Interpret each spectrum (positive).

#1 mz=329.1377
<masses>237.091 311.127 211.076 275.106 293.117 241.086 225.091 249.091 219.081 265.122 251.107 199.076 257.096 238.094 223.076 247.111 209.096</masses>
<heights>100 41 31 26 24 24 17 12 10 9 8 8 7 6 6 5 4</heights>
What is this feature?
Ion formula C19H21O5+; adduct and structure open. Confidence 1.00. RT = 163 s.
Assigned peaks: m/z 311.127 C19H19O4+ loss of H2O; m/z 293.117 C19H17O3+ loss of 2 H2O; m/z 275.106 C19H15O2+ loss of 3 H2O; m/z 265.122 C18H17O2+ loss of CH2O2 + H2O; m/z 257.096 C19H13O+ loss of H8O4; m/z 251.107 C17H15O2+ loss of C2H6O3; m/z 249.091 C17H13O2+ loss of C2H8O3; m/z 247.111 C18H15O+ loss of CH6O4; m/z 241.086 C15H13O3+ loss of C4H8O2; m/z 237.091 C16H13O2+ loss of C3H8O3; m/z 225.091 C15H13O2+; m/z 223.076 C15H11O2+; m/z 219.081 C16H11O+; m/z 211.076 C14H11O2+; m/z 209.096 C15H13O+; m/z 199.076 C13H11O2+

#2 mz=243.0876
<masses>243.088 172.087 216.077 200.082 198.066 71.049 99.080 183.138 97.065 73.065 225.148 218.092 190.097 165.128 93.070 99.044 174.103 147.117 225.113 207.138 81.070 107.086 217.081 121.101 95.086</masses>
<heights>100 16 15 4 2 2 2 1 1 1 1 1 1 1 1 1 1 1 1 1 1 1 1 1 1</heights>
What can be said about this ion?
[M+H]+ of C12H10N4O2: lumichrome, Cc1cc2nc3[nH]c(=O)[nH]c(=O)c3nc2cc1C. Confidence 0.91. RT = 163 s.
Possible structures for C12H10N4O2 [M+H]+ (probability): lumichrome, Cc1cc2nc3[nH]c(=O)[nH]c(=O)c3nc2cc1C: 0.91; not listed: 0.09
Assigned peaks: m/z 243.088 C12H11N4O2+ (precursor); m/z 216.077 C11H10N3O2+ loss of HCN; m/z 200.082 C11H10N3O+ loss of HNCO; m/z 198.066 C11H8N3O+ loss of CH3NO; m/z 172.087 C10H10N3+ loss of C2HNO2; m/z 99.044 C5H7O2+; m/z 71.049 C4H7O+

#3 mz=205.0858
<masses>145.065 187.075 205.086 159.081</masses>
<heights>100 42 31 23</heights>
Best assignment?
Ion formula C12H13O3+; adduct and structure open. Confidence 1.00. RT = 166 s.
Assigned peaks: m/z 205.086 C12H13O3+ (precursor); m/z 187.075 C12H11O2+ loss of H2O; m/z 159.081 C11H11O+ loss of CH2O2; m/z 145.065 C10H9O+ loss of C2H4O2

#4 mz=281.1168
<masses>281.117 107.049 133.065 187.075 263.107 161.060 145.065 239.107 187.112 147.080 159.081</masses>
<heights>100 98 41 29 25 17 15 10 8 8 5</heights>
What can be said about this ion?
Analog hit: Enterodiol | OCC(Cc1cccc(O)c1)C(CO)Cc1cccc(O)c1 | [M+H-H2O]+ | delta -4.0313 | -H4. Ion formula C18H17O3+. Treat the relationship as a lead only. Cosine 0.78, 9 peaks. RT = 166 s.
Assigned peaks: m/z 281.117 C18H17O3+ (precursor); m/z 263.107 C18H15O2+ loss of H2O; m/z 159.081 C11H11O+; m/z 147.080 C10H11O+; m/z 145.065 C10H9O+; m/z 133.065 C9H9O+; m/z 107.049 C7H7O+

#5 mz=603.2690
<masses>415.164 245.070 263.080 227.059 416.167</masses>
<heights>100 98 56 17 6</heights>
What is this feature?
No annotation. RT = 166 s

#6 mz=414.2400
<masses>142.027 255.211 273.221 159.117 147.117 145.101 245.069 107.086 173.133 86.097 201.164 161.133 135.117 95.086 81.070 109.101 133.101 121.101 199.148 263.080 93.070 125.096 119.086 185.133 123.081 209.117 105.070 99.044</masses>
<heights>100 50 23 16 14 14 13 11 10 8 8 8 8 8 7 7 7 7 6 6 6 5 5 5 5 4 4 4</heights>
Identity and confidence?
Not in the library, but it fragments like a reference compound (CC12CCC3C(CC=C4CC(OP(=O)(O)OCCN)CCC43C)C1CCC2=O) offset by +2.0157 = +H2. Ion C21H37NO5P+, neutral C21H36NO5P. The formula is firmer than the structure. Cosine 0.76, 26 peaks. RT = 170 s.
Assigned peaks: m/z 273.221 C19H29O+; m/z 255.211 C19H27+; m/z 201.164 C15H21+; m/z 199.148 C15H19+; m/z 185.133 C14H17+; m/z 173.133 C13H17+; m/z 161.133 C12H17+; m/z 159.117 C12H15+; m/z 147.117 C11H15+; m/z 145.101 C11H13+; m/z 142.027 C2H9NO4P+; m/z 119.086 C9H11+; m/z 109.101 C8H13+; m/z 107.086 C8H11+; m/z 105.070 C8H9+; m/z 95.086 C7H11+; m/z 93.070 C7H9+; m/z 81.070 C6H9+

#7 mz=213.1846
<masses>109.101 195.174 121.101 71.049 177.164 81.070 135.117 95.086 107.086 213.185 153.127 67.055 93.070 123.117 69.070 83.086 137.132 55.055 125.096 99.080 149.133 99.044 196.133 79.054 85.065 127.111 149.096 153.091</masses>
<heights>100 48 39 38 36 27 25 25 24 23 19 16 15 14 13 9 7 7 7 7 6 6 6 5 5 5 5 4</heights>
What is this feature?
Ion C13H25O2+, likely [M+H]+ of C13H24O2; structure open. Confidence 0.94. RT = 171 s.
Assigned peaks: m/z 213.185 C13H25O2+ (precursor); m/z 195.174 C13H23O+ loss of H2O; m/z 177.164 C13H21+ loss of 2 H2O; m/z 153.127 C10H17O+ loss of C3H8O; m/z 149.133 C11H17+ loss of C2H8O2; m/z 137.132 C10H17+ loss of C3H8O2; m/z 127.111 C8H15O+ loss of C5H10O; m/z 123.117 C9H15+ loss of C4H10O2; m/z 109.101 C8H13+; m/z 107.086 C8H11+; m/z 99.080 C6H11O+; m/z 99.044 C5H7O2+; m/z 95.086 C7H11+; m/z 93.070 C7H9+; m/z 85.065 C5H9O+; m/z 83.086 C6H11+; m/z 81.070 C6H9+; m/z 79.054 C6H7+; m/z 71.049 C4H7O+; m/z 69.070 C5H9+; m/z 67.055 C5H7+; m/z 55.055 C4H7+

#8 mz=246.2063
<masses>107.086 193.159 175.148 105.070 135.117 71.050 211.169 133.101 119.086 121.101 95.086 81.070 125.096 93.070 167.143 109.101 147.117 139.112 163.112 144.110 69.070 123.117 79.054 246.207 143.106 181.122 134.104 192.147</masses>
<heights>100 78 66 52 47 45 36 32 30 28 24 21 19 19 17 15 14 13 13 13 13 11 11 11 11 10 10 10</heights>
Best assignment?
Ion C13H28NO3+, likely [M+NH4]+ of C13H24O3; structure open. Confidence 0.94. RT = 177 s.
Assigned peaks: m/z 246.207 C13H28NO3+ (precursor); m/z 211.169 C13H23O2+ loss of H2O + NH3; m/z 193.159 C13H21O+ loss of 2 H2O + NH3; m/z 175.148 C13H19+ loss of H9NO3; m/z 167.143 C11H19O+ loss of C2H9NO2; m/z 147.117 C11H15+ loss of C2H13NO3; m/z 143.106 C8H15O2+; m/z 123.117 C9H15+; m/z 119.086 C9H11+; m/z 109.101 C8H13+; m/z 107.086 C8H11+; m/z 105.070 C8H9+; m/z 95.086 C7H11+; m/z 93.070 C7H9+; m/z 81.070 C6H9+; m/z 79.054 C6H7+; m/z 71.050 C4H7O+; m/z 69.070 C5H9+

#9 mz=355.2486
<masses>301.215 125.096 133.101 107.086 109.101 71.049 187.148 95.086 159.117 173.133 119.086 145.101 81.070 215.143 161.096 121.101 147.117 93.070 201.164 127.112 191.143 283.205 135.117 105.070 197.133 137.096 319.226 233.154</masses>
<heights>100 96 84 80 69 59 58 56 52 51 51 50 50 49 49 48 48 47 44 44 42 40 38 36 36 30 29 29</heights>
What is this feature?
Ion formula C20H35O5+; adduct and structure open. Confidence 0.99. RT = 177 s.
Assigned peaks: m/z 319.226 C20H31O3+ loss of 2 H2O; m/z 301.215 C20H29O2+ loss of 3 H2O; m/z 283.205 C20H27O+ loss of H8O4; m/z 191.143 C13H19O+; m/z 187.148 C14H19+; m/z 173.133 C13H17+; m/z 161.096 C11H13O+; m/z 159.117 C12H15+; m/z 147.117 C11H15+; m/z 145.101 C11H13+; m/z 137.096 C9H13O+; m/z 127.112 C8H15O+; m/z 119.086 C9H11+; m/z 109.101 C8H13+; m/z 107.086 C8H11+; m/z 105.070 C8H9+; m/z 95.086 C7H11+; m/z 93.070 C7H9+; m/z 81.070 C6H9+; m/z 71.049 C4H7O+

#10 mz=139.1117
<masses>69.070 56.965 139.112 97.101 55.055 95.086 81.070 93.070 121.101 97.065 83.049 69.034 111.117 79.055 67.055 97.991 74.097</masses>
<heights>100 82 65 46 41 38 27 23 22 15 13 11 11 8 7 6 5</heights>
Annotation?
Ion formula C9H15O+; adduct and structure open. Confidence 1.00. RT = 184 s.
Assigned peaks: m/z 139.112 C9H15O+ (precursor); m/z 111.117 C8H15+ loss of CO; m/z 97.101 C7H13+ loss of C2H2O; m/z 97.065 C6H9O+ loss of C3H6; m/z 95.086 C7H11+ loss of C2H4O; m/z 93.070 C7H9+ loss of C2H6O; m/z 83.049 C5H7O+ loss of C4H8; m/z 81.070 C6H9+ loss of C3H6O; m/z 79.055 C6H7+ loss of C3H8O; m/z 69.070 C5H9+ loss of C4H6O; m/z 69.034 C4H5O+ loss of C5H10; m/z 67.055 C5H7+ loss of C4H8O; m/z 55.055 C4H7+ loss of C5H8O

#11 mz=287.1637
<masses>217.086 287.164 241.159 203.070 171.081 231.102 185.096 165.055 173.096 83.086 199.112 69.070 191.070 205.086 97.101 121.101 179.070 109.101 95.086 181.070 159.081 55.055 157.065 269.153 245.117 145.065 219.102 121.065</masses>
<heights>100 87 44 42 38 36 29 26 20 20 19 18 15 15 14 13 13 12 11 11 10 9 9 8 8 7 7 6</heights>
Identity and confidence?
Ion formula C18H23O3+; adduct and structure open. Confidence 1.00. RT = 193 s.
Assigned peaks: m/z 287.164 C18H23O3+ (precursor); m/z 269.153 C18H21O2+ loss of H2O; m/z 245.117 C15H17O3+ loss of C3H6; m/z 241.159 C17H21O+ loss of CH2O2; m/z 231.102 C14H15O3+ loss of C4H8; m/z 219.102 C13H15O3+ loss of C5H8; m/z 217.086 C13H13O3+ loss of C5H10; m/z 205.086 C12H13O3+ loss of C6H10; m/z 203.070 C12H11O3+ loss of C6H12; m/z 199.112 C14H15O+ loss of C4H8O2; m/z 191.070 C11H11O3+ loss of C7H12; m/z 185.096 C13H13O+; m/z 179.070 C10H11O3+; m/z 173.096 C12H13O+; m/z 171.081 C12H11O+; m/z 165.055 C9H9O3+; m/z 159.081 C11H11O+; m/z 157.065 C11H9O+; m/z 145.065 C10H9O+; m/z 121.065 C8H9O+; m/z 109.101 C8H13+; m/z 97.101 C7H13+; m/z 95.086 C7H11+; m/z 83.086 C6H11+; m/z 69.070 C5H9+; m/z 55.055 C4H7+

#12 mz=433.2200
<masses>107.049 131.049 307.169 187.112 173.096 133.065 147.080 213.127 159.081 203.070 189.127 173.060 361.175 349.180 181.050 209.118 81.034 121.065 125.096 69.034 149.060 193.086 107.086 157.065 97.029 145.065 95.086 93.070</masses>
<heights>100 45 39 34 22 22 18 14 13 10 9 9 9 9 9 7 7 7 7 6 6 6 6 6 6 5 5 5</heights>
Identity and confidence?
Ion C24H33O7+, likely [M+H]+ of C24H32O7; structure open. Confidence 0.77. RT = 195 s.
Assigned peaks: m/z 349.180 C23H25O3+ loss of CH8O4; m/z 307.169 C21H23O2+; m/z 213.127 C15H17O+; m/z 209.118 C12H17O3+; m/z 203.070 C12H11O3+; m/z 193.086 C11H13O3+; m/z 189.127 C13H17O+; m/z 187.112 C13H15O+; m/z 181.050 C9H9O4+; m/z 173.096 C12H13O+; m/z 173.060 C11H9O2+; m/z 159.081 C11H11O+; m/z 157.065 C11H9O+; m/z 149.060 C9H9O2+; m/z 147.080 C10H11O+; m/z 145.065 C10H9O+; m/z 133.065 C9H9O+; m/z 131.049 C9H7O+; m/z 121.065 C8H9O+; m/z 107.086 C8H11+; m/z 107.049 C7H7O+; m/z 97.029 C5H5O2+; m/z 95.086 C7H11+; m/z 93.070 C7H9+; m/z 81.034 C5H5O+; m/z 69.034 C4H5O+

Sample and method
Organism or sample type: Homo sapiens
Acquired on: Q Exactive
Sample: material: feces; clinical group: healthy; extract: ethanol-water (9:1); method: C18 positive ESI, Q Exactive
Dataset: Amerindians UrbanizationGradient
Accession: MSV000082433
